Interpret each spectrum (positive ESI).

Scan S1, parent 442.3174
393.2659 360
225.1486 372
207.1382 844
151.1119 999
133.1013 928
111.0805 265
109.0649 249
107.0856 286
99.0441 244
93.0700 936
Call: Likely formula C24H40O6 ([M+NH4]+, ion C24H44NO6+). Estimated probability 0.91. Retention 10.3 min.
Annotated peaks: m/z 93.0700 C7H9+ | m/z 99.0441 C5H7O2+ | m/z 107.0856 C8H11+ | m/z 109.0649 C7H9O+ | m/z 111.0805 C7H11O+ | m/z 151.1119 C10H15O+ | m/z 207.1382 C13H19O2+ | m/z 225.1486 C13H21O3+

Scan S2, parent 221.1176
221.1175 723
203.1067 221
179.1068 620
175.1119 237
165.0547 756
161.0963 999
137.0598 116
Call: Composition C13H17O3+; not identified further. Estimated probability 1.00. Retention 10.4 min.
Annotated peaks: m/z 137.0598 C8H9O2+ | m/z 161.0963 C11H13O+ | m/z 165.0547 C9H9O3+ | m/z 175.1119 C12H15O+ | m/z 179.1068 C11H15O2+ | m/z 203.1067 C13H15O2+ | m/z 221.1175 precursor

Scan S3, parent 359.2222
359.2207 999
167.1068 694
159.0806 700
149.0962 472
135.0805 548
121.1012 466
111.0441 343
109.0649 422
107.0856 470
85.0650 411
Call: Composition C22H31O4+; not identified further. Estimated probability 1.00. Retention 10.3 min.
Annotated peaks: m/z 85.0650 C5H9O+ | m/z 107.0856 C8H11+ | m/z 109.0649 C7H9O+ | m/z 111.0441 C6H7O2+ | m/z 159.0806 C11H11O+ | m/z 167.1068 C10H15O2+ | m/z 359.2207 precursor

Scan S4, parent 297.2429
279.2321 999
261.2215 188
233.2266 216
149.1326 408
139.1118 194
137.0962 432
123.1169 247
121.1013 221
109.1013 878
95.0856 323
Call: Likely formula C18H32O3 ([M+H]+, ion C18H33O3+). Estimated probability 0.76. Retention 10.3 min.
Annotated peaks: m/z 95.0856 C7H11+ | m/z 109.1013 C8H13+ | m/z 123.1169 C9H15+ | m/z 137.0962 C9H13O+ | m/z 139.1118 C9H15O+ | m/z 149.1326 C11H17+ | m/z 233.2266 C17H29+ | m/z 261.2215 C18H29O+ | m/z 279.2321 C18H31O2+

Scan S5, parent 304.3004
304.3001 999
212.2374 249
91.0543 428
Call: [M]+ of C21H38N: Benzododecinium, CCCCCCCCCCCC[N+](C)(C)Cc1ccccc1, or an isomer much like it. Class: Benzene and substituted derivatives. Estimated probability 0.96. Retention 10.3 min.
Annotated peaks: m/z 91.0543 C7H7+ | m/z 212.2374 C14H30N+ | m/z 304.3001 precursor
Possible structures for C21H38N [M]+ (probability): Benzododecinium, CCCCCCCCCCCC[N+](C)(C)Cc1ccccc1 (0.49) | other (0.51)

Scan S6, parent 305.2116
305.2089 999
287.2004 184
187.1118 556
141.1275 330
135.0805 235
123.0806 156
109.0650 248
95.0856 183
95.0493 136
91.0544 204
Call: No confident match or formula. Retention 10.3 min.

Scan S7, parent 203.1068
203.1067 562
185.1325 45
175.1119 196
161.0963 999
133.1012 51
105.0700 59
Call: Composition C13H15O2+; not identified further. Estimated probability 1.00. Retention 10.4 min.
Annotated peaks: m/z 105.0700 C8H9+ | m/z 161.0963 C11H13O+ | m/z 175.1119 C12H15O+ | m/z 203.1067 precursor

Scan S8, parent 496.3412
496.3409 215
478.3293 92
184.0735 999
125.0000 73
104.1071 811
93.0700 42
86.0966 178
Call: lysophosphatidylcholine; LPC 16:0; C24H50NO7P; [M+H]+. Retention 10.3 min.
Annotated peaks: m/z 86.0966 C5H12N+ | m/z 93.0700 C7H9+ | m/z 104.1071 C5H14NO+ | m/z 125.0000 C2H6O4P+ | m/z 184.0735 C5H15NO4P+ | m/z 478.3293 C24H49NO6P+ | m/z 496.3409 precursor

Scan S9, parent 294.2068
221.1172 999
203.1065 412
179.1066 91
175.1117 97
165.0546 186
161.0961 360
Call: Composition C17H28NO3+; not identified further. Class: Benzene and substituted derivatives. Estimated probability 1.00. Retention 10.4 min.
Annotated peaks: m/z 161.0961 C11H13O+ | m/z 165.0546 C9H9O3+ | m/z 175.1117 C12H15O+ | m/z 179.1066 C11H15O2+ | m/z 221.1172 C13H17O3+

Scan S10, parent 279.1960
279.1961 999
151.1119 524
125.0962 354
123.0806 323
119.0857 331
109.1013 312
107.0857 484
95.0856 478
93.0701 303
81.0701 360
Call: Composition C17H27O3+; not identified further. Estimated probability 1.00. Retention 10.3 min.
Annotated peaks: m/z 81.0701 C6H9+ | m/z 93.0701 C7H9+ | m/z 95.0856 C7H11+ | m/z 107.0857 C8H11+ | m/z 109.1013 C8H13+ | m/z 119.0857 C9H11+ | m/z 151.1119 C10H15O+ | m/z 279.1961 precursor

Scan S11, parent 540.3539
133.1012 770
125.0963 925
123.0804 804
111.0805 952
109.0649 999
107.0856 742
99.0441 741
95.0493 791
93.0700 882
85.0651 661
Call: Likely formula C29H46O8 ([M+NH4]+, ion C29H50NO8+). Estimated probability 0.90. Retention 10.3 min.
Annotated peaks: m/z 85.0651 C5H9O+ | m/z 93.0700 C7H9+ | m/z 95.0493 C6H7O+ | m/z 99.0441 C5H7O2+ | m/z 107.0856 C8H11+ | m/z 109.0649 C7H9O+ | m/z 111.0805 C7H11O+

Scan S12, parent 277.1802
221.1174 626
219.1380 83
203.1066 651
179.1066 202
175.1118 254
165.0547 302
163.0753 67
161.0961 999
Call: Composition C17H25O3+; not identified further. Estimated probability 1.00. Retention 10.4 min.
Annotated peaks: m/z 161.0961 C11H13O+ | m/z 163.0753 C10H11O2+ | m/z 165.0547 C9H9O3+ | m/z 175.1118 C12H15O+ | m/z 179.1066 C11H15O2+ | m/z 203.1066 C13H15O2+ | m/z 219.1380 C14H19O2+ | m/z 221.1174 C13H17O3+
Possible structures for C17H24O3 [M+H]+ (probability): CC(C)(C)C1=CC(=CC(=O)CO)C=C(C(C)(C)C)C1=O (0.10) | other (0.90)

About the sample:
Source given for the study: environmental samples
MS platform: Q Exactive
Preparation in this study: DOM solid-phase extracted on PPL cartridges, eluted with methanol; LC-MS on Q Exactive.
Run details: material: seawater dissolved organic matter (PPL extract); setting: water depth 900 m; extract: PPL solid-phase extraction, methanol
Title: DOM - Patagonia Fjord
Accession: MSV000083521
